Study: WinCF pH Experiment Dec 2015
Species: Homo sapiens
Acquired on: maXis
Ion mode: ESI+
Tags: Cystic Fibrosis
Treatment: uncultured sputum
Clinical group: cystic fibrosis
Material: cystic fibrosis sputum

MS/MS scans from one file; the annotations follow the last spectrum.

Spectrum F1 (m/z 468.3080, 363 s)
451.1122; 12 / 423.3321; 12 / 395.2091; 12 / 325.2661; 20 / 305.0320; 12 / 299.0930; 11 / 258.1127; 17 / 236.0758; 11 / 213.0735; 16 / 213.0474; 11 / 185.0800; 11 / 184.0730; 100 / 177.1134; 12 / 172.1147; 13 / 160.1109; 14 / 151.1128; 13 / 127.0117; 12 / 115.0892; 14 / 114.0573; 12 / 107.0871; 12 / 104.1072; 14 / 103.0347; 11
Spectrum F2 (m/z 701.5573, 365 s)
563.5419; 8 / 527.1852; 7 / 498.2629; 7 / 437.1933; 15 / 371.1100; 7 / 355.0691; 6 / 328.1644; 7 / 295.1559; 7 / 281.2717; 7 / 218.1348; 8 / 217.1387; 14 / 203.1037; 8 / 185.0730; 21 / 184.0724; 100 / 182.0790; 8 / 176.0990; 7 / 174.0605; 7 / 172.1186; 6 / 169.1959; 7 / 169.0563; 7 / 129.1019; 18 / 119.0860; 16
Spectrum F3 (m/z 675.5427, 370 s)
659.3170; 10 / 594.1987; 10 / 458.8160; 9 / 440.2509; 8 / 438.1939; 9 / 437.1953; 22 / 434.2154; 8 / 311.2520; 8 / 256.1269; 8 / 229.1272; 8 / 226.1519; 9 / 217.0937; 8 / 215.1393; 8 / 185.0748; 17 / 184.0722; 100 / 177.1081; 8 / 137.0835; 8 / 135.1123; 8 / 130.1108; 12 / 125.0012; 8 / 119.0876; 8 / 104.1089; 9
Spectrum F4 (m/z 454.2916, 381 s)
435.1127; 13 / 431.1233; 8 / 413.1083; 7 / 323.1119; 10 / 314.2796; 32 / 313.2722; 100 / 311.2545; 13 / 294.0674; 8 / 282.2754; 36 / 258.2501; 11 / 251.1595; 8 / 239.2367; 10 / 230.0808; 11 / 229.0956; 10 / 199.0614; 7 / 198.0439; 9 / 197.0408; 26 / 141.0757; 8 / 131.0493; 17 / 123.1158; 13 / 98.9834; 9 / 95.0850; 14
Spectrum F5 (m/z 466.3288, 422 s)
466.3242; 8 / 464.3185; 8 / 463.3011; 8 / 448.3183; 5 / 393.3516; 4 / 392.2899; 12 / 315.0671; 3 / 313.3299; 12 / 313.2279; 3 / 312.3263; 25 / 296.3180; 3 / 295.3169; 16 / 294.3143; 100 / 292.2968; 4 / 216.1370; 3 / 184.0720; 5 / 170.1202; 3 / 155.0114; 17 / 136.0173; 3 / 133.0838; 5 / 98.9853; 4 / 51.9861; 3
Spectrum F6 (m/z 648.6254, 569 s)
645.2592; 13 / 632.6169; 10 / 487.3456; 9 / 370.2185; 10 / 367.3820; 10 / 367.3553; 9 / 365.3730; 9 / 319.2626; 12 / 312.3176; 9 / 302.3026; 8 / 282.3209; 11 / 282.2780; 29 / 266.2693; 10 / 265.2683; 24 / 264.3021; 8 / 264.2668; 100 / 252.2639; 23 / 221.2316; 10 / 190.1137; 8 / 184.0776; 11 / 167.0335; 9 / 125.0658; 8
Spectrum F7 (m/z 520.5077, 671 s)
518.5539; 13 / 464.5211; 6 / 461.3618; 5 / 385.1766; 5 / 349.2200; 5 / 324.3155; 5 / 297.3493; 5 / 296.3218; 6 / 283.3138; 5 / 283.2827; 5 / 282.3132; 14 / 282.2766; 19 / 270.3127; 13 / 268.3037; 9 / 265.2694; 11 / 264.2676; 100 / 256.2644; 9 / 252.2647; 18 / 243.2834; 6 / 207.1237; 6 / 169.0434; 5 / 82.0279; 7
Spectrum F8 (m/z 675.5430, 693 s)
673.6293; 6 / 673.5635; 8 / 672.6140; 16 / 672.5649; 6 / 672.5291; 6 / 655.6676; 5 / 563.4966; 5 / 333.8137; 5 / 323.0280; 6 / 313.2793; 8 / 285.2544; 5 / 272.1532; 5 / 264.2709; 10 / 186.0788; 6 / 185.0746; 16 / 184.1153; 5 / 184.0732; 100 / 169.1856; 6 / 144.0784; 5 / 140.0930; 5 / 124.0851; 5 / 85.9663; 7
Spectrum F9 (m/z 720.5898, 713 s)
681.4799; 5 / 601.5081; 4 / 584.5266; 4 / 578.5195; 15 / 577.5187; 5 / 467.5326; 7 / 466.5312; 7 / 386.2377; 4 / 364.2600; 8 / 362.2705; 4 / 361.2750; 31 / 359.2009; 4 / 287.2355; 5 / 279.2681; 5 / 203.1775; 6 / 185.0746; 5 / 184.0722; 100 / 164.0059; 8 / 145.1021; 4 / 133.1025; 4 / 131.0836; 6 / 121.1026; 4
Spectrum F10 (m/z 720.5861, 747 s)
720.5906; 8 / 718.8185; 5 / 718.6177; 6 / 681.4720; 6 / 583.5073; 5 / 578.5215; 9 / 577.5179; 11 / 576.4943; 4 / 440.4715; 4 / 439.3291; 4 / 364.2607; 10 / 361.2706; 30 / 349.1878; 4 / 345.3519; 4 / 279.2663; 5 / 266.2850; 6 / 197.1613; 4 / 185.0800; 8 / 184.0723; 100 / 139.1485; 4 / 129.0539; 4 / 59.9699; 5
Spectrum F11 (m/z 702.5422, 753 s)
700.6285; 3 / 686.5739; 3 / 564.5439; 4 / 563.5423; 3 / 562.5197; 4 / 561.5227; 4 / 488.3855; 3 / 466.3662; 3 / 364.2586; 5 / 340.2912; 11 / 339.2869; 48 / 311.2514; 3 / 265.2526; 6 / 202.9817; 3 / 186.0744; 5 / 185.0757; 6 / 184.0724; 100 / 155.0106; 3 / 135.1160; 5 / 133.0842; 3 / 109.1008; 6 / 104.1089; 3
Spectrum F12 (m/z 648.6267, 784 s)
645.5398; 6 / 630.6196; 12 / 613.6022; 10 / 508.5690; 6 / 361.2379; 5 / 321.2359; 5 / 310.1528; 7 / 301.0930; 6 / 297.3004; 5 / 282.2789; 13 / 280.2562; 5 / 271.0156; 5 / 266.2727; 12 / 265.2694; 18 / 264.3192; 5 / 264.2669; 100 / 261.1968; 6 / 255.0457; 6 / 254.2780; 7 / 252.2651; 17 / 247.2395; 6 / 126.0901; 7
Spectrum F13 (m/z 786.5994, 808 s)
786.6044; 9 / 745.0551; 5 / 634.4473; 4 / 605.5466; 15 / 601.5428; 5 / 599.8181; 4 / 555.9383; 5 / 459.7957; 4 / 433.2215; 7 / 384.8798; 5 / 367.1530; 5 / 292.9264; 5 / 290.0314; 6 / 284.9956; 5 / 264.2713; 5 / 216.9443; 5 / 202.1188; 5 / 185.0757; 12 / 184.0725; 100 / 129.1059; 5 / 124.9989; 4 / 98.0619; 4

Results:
F1 (468.3080): Fragment formulas: 185.0800 C9H13O4+, 160.1109 C11H14N+, 104.1072 C5H14NO+. [M+H]+ of LPC 14:0, C22H46NO7P (rule-based lipid annotation).
F2 (701.5573): Level 3: SM 34:2;O2 | C39H77N2O6P | [M+H]+.
F3 (675.5427): Level 3: SM 32:1;O2 | C37H75N2O6P | [M+H]+. Sum composition; the individual chains are not resolved.
F4 (454.2916): [M+H]+ of LPE 16:0, C21H44NO7P (rule-based lipid annotation). The spectrum gives chain length, not branching or attachment site.
F5 (466.3288): Assigned ions: 312.3263 C20H42NO+, 294.3143 C20H40N+. Ion C23H49NO6P+, likely [M+H]+ of C23H48NO6P; structure open.
Possible structures for C23H48NO6P [M+H]+ (probability): 0.09 CCCCCCCCC=CCCCCCCCCNCCOP(=O)(O)OCC(O)CO (in silico); 0.91 other
F6 (648.6254): Fragment formulas: 282.2780 C18H36NO+, 264.2668 C18H34N+. [M+H]+ of Cer 18:1;O2/24:1, C42H81NO3 (rule-based lipid annotation).
F7 (520.5077): ceramide; Cer 18:1;O2/16:0; C34H67NO3; [M+H-H2O]+.
F8 (675.5430): Level 3: SM 32:1;O2 | C37H75N2O6P | [M+H]+.
F9 (720.5898): ether phosphatidylcholine; PC O-32:0; C40H82NO7P; [M+H]+.
F10 (720.5861): Main product ions: 577.5179 C37H69O4+, 361.2706 C23H37O3+. Level 3: PC O-32:0 | C40H82NO7P | [M+H]+.
F11 (702.5422): Ion formula C39H77NO7P+; adduct and structure open.
F12 (648.6267): Level 3: Cer 18:1;O2/24:1 | C42H81NO3 | [M+H]+. Double-bond positions are not determined.
F13 (786.5994): Lipid: PC 36:2 (C44H84NO8P, [M+H]+).
